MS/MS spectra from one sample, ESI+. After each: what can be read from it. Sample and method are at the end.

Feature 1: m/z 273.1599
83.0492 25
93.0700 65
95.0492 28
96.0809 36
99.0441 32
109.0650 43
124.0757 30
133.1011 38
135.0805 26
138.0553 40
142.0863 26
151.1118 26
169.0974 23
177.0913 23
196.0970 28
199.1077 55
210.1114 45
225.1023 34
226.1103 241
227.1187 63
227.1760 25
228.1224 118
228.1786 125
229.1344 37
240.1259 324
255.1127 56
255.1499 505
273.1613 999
C16H21N2O2+; most likely C16H20N2O2 as [M+H]+. No structure assigned. Estimated probability 0.76. Observed at 2.5 min.

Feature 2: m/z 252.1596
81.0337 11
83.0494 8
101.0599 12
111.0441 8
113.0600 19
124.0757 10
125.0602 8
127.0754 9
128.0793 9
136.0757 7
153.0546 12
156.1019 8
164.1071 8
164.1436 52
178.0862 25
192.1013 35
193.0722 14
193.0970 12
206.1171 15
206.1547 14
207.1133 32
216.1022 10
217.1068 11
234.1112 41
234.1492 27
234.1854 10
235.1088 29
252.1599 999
Composition C14H22NO3+; not identified further. Estimated probability 0.91. Observed at 2.0 min.

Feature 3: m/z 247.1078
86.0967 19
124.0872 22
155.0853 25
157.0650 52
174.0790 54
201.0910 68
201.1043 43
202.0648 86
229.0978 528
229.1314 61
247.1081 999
C13H15N2O3+; most likely C13H14N2O3 as [M+H]+. No structure assigned. Estimated probability 0.94. Observed at 2.2 min.

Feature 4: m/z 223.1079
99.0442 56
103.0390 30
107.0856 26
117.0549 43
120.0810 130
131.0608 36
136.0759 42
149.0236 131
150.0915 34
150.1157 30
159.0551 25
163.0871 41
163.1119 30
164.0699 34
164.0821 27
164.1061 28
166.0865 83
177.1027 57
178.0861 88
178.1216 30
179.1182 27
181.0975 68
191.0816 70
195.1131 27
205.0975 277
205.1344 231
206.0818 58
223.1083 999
Composition C11H15N2O3+; not identified further. Estimated probability 1.00. Observed at 2.1 min.

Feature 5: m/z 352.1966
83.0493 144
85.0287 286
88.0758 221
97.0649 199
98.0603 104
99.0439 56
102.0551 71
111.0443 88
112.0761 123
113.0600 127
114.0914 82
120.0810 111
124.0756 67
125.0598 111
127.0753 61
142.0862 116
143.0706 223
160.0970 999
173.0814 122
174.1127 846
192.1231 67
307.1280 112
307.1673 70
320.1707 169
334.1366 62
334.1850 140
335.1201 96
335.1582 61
Composition C15H30NO8+; not identified further. Likely class: Organooxygen compounds. Estimated probability 1.00. Observed at 2.2 min.

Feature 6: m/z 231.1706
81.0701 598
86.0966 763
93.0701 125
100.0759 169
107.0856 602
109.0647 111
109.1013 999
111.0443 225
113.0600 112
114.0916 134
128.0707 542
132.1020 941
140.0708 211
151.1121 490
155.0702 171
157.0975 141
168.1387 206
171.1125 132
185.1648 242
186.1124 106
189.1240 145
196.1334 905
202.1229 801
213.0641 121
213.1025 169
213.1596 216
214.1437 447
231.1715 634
Composition C11H23N2O3+; not identified further. Estimated probability 0.99. Observed at 2.5 min.

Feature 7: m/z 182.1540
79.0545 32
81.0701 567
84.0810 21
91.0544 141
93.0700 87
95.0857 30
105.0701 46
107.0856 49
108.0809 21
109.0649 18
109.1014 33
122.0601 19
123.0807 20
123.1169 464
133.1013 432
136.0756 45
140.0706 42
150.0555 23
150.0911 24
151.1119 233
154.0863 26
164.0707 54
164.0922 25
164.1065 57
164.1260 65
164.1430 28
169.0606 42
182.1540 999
Composition C11H20NO+; not identified further. Estimated probability 1.00. Observed at 2.2 min.

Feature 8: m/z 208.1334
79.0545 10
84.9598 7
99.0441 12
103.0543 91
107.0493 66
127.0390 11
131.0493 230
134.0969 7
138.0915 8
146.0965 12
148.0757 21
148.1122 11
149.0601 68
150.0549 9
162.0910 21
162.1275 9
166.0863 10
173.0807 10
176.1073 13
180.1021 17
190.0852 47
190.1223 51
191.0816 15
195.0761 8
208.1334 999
Composition C12H18NO2+; not identified further. Estimated probability 1.00. Observed at 2.0 min.

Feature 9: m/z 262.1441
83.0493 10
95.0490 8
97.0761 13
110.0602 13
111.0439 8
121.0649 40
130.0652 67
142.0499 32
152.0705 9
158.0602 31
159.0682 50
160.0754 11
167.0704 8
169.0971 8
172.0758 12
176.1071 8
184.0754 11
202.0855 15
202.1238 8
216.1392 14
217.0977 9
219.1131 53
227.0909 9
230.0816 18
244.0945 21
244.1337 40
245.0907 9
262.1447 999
Composition C15H20NO3+; not identified further. Estimated probability 1.00. Observed at 2.1 min.

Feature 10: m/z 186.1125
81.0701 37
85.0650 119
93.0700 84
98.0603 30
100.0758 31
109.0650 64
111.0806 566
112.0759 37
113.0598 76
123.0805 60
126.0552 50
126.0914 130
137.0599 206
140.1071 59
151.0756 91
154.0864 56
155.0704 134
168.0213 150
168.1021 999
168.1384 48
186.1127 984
Composition C9H16NO3+; not identified further. Estimated probability 1.00. Observed at 2.2 min.

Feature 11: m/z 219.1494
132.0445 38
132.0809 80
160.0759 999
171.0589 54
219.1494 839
C13H19N2O+; most likely C13H18N2O as [M+H]+. No structure assigned. Estimated probability 0.70. Observed at 1.9 min.
Chance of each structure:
- Cinobufotenine, C[N+](C)(C)CCc1c[nH]c2ccc(O)cc12 as [M]+ 0.18
- N-despropyl ropinirole, CCCNCCc1cccc2c1CC(=O)N2 as [M+H]+ 0.03
- other 0.79

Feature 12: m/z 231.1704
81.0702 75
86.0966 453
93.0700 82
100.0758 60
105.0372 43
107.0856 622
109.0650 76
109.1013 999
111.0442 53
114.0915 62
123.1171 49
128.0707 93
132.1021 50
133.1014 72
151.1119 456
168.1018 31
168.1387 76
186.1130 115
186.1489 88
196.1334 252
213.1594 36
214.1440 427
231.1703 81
Composition C11H23N2O3+; not identified further. Estimated probability 0.99. Observed at 2.1 min.

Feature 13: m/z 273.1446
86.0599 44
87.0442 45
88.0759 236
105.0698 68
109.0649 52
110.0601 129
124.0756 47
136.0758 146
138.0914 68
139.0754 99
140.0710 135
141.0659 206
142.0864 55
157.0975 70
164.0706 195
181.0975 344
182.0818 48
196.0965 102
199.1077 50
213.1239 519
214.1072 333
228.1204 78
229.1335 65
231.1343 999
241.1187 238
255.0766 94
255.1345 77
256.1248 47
Composition C12H21N2O5+; not identified further. Estimated probability 1.00. Observed at 2.0 min.

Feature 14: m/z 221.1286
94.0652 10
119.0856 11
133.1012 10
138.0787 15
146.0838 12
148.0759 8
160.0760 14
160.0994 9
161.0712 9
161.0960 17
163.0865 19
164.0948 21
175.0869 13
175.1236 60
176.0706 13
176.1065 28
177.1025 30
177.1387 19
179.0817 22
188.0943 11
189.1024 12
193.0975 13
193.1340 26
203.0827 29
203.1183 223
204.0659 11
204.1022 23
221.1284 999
Composition C12H17N2O2+; not identified further. Estimated probability 1.00. Observed at 2.3 min.

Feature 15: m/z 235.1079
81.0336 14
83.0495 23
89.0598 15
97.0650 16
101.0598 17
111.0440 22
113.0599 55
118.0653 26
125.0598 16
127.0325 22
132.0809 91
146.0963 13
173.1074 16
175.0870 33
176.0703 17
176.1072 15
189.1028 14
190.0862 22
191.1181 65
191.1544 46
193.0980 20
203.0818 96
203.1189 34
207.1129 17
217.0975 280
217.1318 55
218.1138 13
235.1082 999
Composition C12H15N2O3+; not identified further. Estimated probability 1.00. Observed at 1.9 min.

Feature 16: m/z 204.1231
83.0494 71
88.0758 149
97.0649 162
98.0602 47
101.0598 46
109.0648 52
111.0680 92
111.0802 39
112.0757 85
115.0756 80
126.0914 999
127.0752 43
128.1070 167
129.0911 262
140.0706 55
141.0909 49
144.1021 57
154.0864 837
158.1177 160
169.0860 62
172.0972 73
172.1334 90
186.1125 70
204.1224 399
Composition C9H18NO4+; not identified further. Estimated probability 1.00. Observed at 2.3 min.

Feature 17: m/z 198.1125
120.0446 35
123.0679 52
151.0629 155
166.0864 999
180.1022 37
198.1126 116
Composition C10H16NO3+; not identified further. Estimated probability 1.00. Observed at 1.9 min.

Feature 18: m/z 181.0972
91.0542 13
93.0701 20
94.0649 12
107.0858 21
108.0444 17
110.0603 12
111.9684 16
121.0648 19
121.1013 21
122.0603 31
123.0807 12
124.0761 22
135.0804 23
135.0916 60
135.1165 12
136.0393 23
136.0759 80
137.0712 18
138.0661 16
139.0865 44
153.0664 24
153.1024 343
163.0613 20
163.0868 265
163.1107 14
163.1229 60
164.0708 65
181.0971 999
Composition C9H13N2O2+; not identified further. Estimated probability 1.00. Co-elutes with scan 13, which gives this ion as a fragment: possibly formed in the source. Observed at 2.0 min.

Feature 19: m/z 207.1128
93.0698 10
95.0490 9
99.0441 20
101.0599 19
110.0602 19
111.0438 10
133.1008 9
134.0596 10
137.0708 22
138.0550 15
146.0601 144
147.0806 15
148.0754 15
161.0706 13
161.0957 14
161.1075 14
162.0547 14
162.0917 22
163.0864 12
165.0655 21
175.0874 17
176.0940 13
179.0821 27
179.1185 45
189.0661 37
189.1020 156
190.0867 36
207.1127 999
Composition C11H15N2O2+; not identified further. Estimated probability 1.00. Observed at 2.3 min.

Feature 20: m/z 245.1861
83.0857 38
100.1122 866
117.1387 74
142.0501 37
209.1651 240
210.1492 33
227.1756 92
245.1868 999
C12H25N2O3+; most likely C12H24N2O3 as [M+H]+. No structure assigned. Estimated probability 0.98. Observed at 1.9 min.
Chance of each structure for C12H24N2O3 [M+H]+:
- 6-(6-aminohexylamino)-6-oxohexanoic acid, NCCCCCCNC(=O)CCCCC(=O)O (in silico) 0.22
- other 0.78

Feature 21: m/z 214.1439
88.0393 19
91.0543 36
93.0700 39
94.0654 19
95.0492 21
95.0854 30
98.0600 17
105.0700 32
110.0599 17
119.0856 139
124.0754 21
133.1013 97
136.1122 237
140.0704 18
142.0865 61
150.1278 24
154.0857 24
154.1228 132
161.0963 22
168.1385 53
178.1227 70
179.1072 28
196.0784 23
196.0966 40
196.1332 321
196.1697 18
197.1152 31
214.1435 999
Composition C11H20NO3+; not identified further. Estimated probability 1.00. Observed at 2.1 min.

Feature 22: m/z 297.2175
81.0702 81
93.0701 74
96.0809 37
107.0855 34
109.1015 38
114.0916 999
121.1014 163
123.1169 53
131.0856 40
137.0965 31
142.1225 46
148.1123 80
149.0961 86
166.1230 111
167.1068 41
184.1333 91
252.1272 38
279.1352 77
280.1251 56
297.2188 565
C16H29N2O3+ fits the precursor and fragments; [M+H]+ of C16H28N2O3. Structure not assigned. Observed at 2.0 min.

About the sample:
Source given for the study: Ocean Environmental Samples
Acquired on: Q Exactive
Method: Q Exactive
Title: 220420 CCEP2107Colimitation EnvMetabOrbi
